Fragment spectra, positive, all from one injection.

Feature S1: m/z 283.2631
57.0703:18[C4H9+] 69.0702:20[C5H9+] 71.0858:12[C5H11+] 73.0287:27[C3H5O2+] 83.0857:12[C6H11+] 89.0597:100 133.0862:56 135.1170:12[C10H15+] 149.1325:12[C11H17+] 239.1488:52
Identity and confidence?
Ion formula C18H35O2+; adduct and structure open. It comes off at 0.1 min.

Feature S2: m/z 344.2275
89.0598:100[C4H9O2+] 90.0634:7 133.0863:60[C6H13O3+] 172.9202:6 177.1128:15[C8H17O4+] 211.2288:7 214.2162:7[C13H28NO+] 327.2015:29[C14H31O8+] 334.2411:6 340.0487:7
Annotation?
heptaethylene glycol, OCCOCCOCCOCCOCCOCCOCCO or a close isomer (C14H30O8, [M+NH4]+). It comes off at 0.1 min.
Chance of each structure for C14H30O8 [M+NH4]+: heptaethylene glycol, OCCOCCOCCOCCOCCOCCOCCO (0.47); none of these (0.53)

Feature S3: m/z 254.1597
87.0441:100[C4H7O2+] 88.0474:6 89.0598:39[C4H9O2+] 90.9768:6 131.0705:11[C6H11O3+] 132.9698:6 133.0862:18[C6H13O3+] 167.0858:29 213.9229:7 239.1489:20
Annotation?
Likely formula C10H20O6 ([M+NH4]+, ion C10H24NO6+). It comes off at 0.2 min.
Chance of each structure for C10H20O6 [M+NH4]+: O=CCOCCOCCOCCOCCO (0.30); 1,4,7,10,13-pentaoxacyclopentadecan-2-ol, OC1COCCOCCOCCOCCO1 (0.07); methyl 3-[2-[2-(2-hydroxyethoxy)ethoxy]ethoxy]propanoate, COC(=O)CCOCCOCCOCCO (0.03); none of these (0.60)

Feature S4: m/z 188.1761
72.0810:100[C4H10N+ (*CCCCN)] 84.0809:91[C5H10N+] 100.0757:83[C5H10NO+ (*CCCNC(C)=O)] 117.1024:13[C5H13N2O+ (*NCCCNC(C)=O)] 126.0916:28 129.1024:72[C6H13N2O+ (*CNCCCNC(C)=O)] 130.0865:41 147.1130:13 171.1492:39[C9H19N2O+] 188.1760:34[C9H22N3O+ precursor]
Identity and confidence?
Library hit: N1-Acetylspermidine; C9H21N3O; [M+H]+; C(CCN)CNCCCNC(C)=O. It comes off at 0.2 min.

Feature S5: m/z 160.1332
55.0547:9[C4H7+] 60.0812:28[C3H10N+] 70.0654:1 83.0493:4[C5H7O+] 86.0965:10[C5H12N+] 101.0598:41[C5H9O2+] 102.0631:3 133.0349:1 142.1229:5[C8H16NO+] 160.1332:100[C8H18NO2+ precursor]
What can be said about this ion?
Ion formula C8H18NO2+; adduct and structure open. It comes off at 0.3 min.

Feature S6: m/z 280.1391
72.0810:23[C4H10N+] 84.0809:15[C5H10N+] 118.0864:22[C5H12NO2+] 130.0866:20[C6H12NO2+] 145.1338:15 196.0973:13[C10H14NO3+] 216.1231:51[C10H18NO4+] 244.1180:48[C11H18NO5+] 246.0794:17 262.1285:100[C11H20NO6+]
Annotation?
Likely formula C11H21NO7 ([M+H]+, ion C11H22NO7+). It comes off at 0.3 min.
Chance of each structure for C11H21NO7 [M+H]+: N-(1-Deoxy-1-fructosyl)valine, CC(C)C(NCC1(O)OC(CO)C(O)C1O)C(=O)O (0.15); CC(C)C(NCC(=O)C(O)C(O)C(O)CO)C(=O)O (0.08); N-(1-deoxy-fructopyranos-1-yl)-valine betaine, CC(C)C(NCC1(O)OCC(O)C(O)C1O)C(=O)O (0.07); none of these (0.70)

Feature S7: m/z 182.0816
87.0441:3 91.0542:7[C7H7+] 119.0494:22[C8H7O+] 123.0442:37[C7H7O2+] 136.0760:100[C8H10NO+] 137.0793:9 147.0442:20[C9H7O2+] 165.0547:41[C9H9O3+] 166.0579:4 182.0815:10[C9H12NO3+ precursor]
What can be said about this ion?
Tyrosine, C9H11NO3, [M+H]+, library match (level 2). SMILES NC(Cc1ccc(O)cc1)C(=O)O. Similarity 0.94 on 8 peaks. It comes off at 0.3 min.

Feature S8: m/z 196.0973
81.0336:100[C5H5O+] 82.0370:5 85.0285:7[C4H5O2+] 87.0441:10[C4H7O2+] 96.0444:14[C5H6NO+] 101.0598:10[C5H9O2+] 110.0602:7[C6H8NO+] 152.0819:6 178.0865:7[C10H12NO2+] 196.0973:72[C10H14NO3+ precursor]
What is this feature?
Ion formula C10H14NO3+; adduct and structure open. It comes off at 0.4 min.
Chance of each structure: 1-(furan-2-ylmethyl)pyrrolidine-2-carboxylic acid, O=C(O)C1CCCN1Cc1ccco1 as [M+H]+ (0.25); Difurfuryl ether, c1coc(COCc2ccco2)c1 as [M+NH4]+ (0.07); none of these (0.68)

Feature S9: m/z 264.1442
86.0965:27[C5H12N+] 131.0580:15 132.1022:8[C6H14NO2+] 182.1179:16[C10H16NO2+] 200.1286:100[C10H18NO3+] 201.1320:12 218.1387:27[C10H20NO4+] 228.1230:49[C11H18NO4+] 246.1336:79[C11H20NO5+] 247.1371:11
Identity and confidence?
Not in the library, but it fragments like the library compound (CC(C)CC(NC(C=O)C(O)C(O)C(O)CO)C(=O)O) offset by -30.0106 = -CH2O. Formula C11H21NO6, [M+H]+. The link is tentative. It comes off at 0.4 min.

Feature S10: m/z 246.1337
72.0810:16[C4H10N+] 84.0809:17[C5H10N+] 86.0965:45[C5H12N+] 118.0864:14[C5H12NO2+] 131.0580:24 182.1179:21[C10H16NO2+] 183.1133:29 200.1286:100[C10H18NO3+] 228.1232:43[C11H18NO4+] 246.1336:40[C11H20NO5+ precursor]
What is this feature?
Ion formula C11H20NO5+; adduct and structure open. It comes off at 0.4 min.

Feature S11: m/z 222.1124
96.0443:7[C5H6NO+] 141.0549:10[C7H9O3+] 162.0549:21[C9H8NO2+] 176.0708:15[C10H10NO2+] 178.0865:11[C10H12NO2+] 194.0817:7[C10H12NO3+] 204.1021:10[C12H14NO2+] 205.0974:12 206.0814:8[C11H12NO3+] 222.1125:100[C12H16NO3+ precursor]
What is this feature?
Ion formula C12H16NO3+; adduct and structure open. It comes off at 0.5 min.

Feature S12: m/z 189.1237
69.0702:4[C5H9+] 75.0555:26[C2H7N2O+] 86.0965:100[C5H12N+] 87.0998:5 130.0502:6[C5H8NO3+] 132.1022:51[C6H14NO2+] 143.1181:76[C7H15N2O+] 144.1214:6 148.0759:4 160.0757:24
What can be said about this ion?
Likely formula C8H16N2O3 ([M+H]+, ion C8H17N2O3+). Likely class: Carboxylic acids and derivatives. It comes off at 0.5 min.
Chance of each structure for C8H16N2O3 [M+H]+: Gly-Ile, CCC(C)C(NC(=O)CN)C(=O)O (0.15); Gly-Leu, CC(C)CC(NC(=O)CN)C(=O)O (0.12); none of these (0.73)

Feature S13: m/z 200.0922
121.0650:21[C8H9O+] 126.0916:13[C7H12NO+] 140.0709:10[C7H10NO2+] 154.0864:100[C8H12NO2+] 155.0704:9[C8H11O3+] 155.0896:9 156.1383:11 159.0223:8 182.0816:18[C9H12NO3+] 200.0923:32[C9H14NO4+ precursor]
Which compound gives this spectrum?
Best ion formula, uncertain: C9H14NO4+. It comes off at 0.6 min.

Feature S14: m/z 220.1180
72.0447:9[C3H6NO+] 85.0649:8[C5H9O+] 90.0550:100[C3H8NO2+] 98.0237:9[C4H4NO2+] 103.0754:7[C5H11O2+ (*C(O)C(C)(C)CO)] 116.0344:14[C4H6NO3+ (*C(=O)NCCC(=O)O)] 124.0760:12[C7H10NO+] 184.0972:22[C9H14NO3+] 202.1079:31[C9H16NO4+] 220.1180:33[C9H18NO5+ precursor]
Best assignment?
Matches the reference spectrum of pantothenic acid. Formula C9H17NO5, ion [M+H]+, structure CC(C)(CO)C(O)C(=O)NCCC(=O)O. It comes off at 0.6 min.

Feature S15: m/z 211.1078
87.0441:23[C4H7O2+] 89.0597:100[C4H9O2+] 126.0552:28[C6H8NO2+] 133.0862:44[C6H13O3+] 147.0919:30[C9H11N2+] 175.0868:28[C10H11N2O+] 193.0977:43[C10H13N2O2+] 194.0817:24[C10H12NO3+] 195.1232:68 211.1080:69[C10H15N2O3+ precursor]
What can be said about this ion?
Ion formula C10H15N2O3+; adduct and structure open. It comes off at 0.6 min.

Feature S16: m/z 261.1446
84.0445:47[C4H6NO+] 86.0965:61[C5H12N+] 102.0550:10[C4H8NO2+] 129.0661:28[C5H9N2O2+] 132.1022:43[C6H14NO2+] 143.1182:7[C7H15N2O+] 197.1290:100[C10H17N2O2+] 198.1324:11 243.1340:45[C11H19N2O4+] 244.1374:6
What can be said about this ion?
Likely formula C11H20N2O5 ([M+H]+, ion C11H21N2O5+). It comes off at 0.6 min.
Chance of each structure for C11H20N2O5 [M+H]+: glutamylisoleucine, CCC(C)C(NC(=O)C(N)CCC(=O)O)C(=O)O (0.43); Glu-Leu, CC(C)CC(NC(=O)C(N)CCC(=O)O)C(=O)O (0.03); gamma-Glu-Ile, CCC(C)C(NC(=O)CCC(N)C(=O)O)C(=O)O (0.03); none of these (0.51)

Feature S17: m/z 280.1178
81.0337:39[C5H5O+] 85.0285:36[C4H5O2+] 97.0285:35[C5H5O2+] 116.0708:34[C5H10NO2+] 120.0810:47[C8H10N+] 123.0793:56 136.0761:91[C8H10NO+] 234.1124:77[C13H16NO3+] 262.1072:57[C14H16NO4+] 280.1178:100[C14H18NO5+ precursor]
What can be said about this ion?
Best ion formula, uncertain: C14H18NO5+. It comes off at 0.6 min.

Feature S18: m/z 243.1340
84.0445:73[C4H6NO+] 86.0965:100[C5H12N+] 98.0965:37[C6H12N+] 100.1121:52[C6H14N+] 108.0445:14[C6H6NO+] 123.0442:22[C7H7O2+] 129.0661:39[C5H9N2O2+] 132.1023:45[C6H14NO2+] 197.1290:90[C10H17N2O2+] 243.1337:17[C11H19N2O4+ precursor]
What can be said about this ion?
Ion formula C11H19N2O4+; adduct and structure open. It comes off at 0.6 min.

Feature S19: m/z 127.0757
79.0544:21[C6H7+] 81.0337:23[C5H5O+] 81.0700:78[C6H9+] 82.0653:21 85.0285:100[C4H5O2+] 85.0649:15[C5H9O+] 100.0244:15 109.0286:21 109.0649:20[C7H9O+] 127.0756:44[C7H11O2+ precursor]
What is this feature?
Ion formula C7H11O2+; adduct and structure open. It comes off at 0.6 min.

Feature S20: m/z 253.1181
70.0655:10[C4H8N+] 84.0809:17[C5H10N+] 87.0441:26[C4H7O2+] 96.0444:21[C5H6NO+] 124.0760:8[C7H10NO+] 207.1131:39[C11H15N2O2+] 218.0814:9[C12H12NO3+] 236.0919:16[C12H14NO4+] 237.1233:13 253.1180:100[C12H17N2O4+ precursor]
Which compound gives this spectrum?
Ion formula C12H17N2O4+; adduct and structure open. It comes off at 0.7 min.

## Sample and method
Organism or sample type: Homo sapiens
Acquired on: Q Exactive
Study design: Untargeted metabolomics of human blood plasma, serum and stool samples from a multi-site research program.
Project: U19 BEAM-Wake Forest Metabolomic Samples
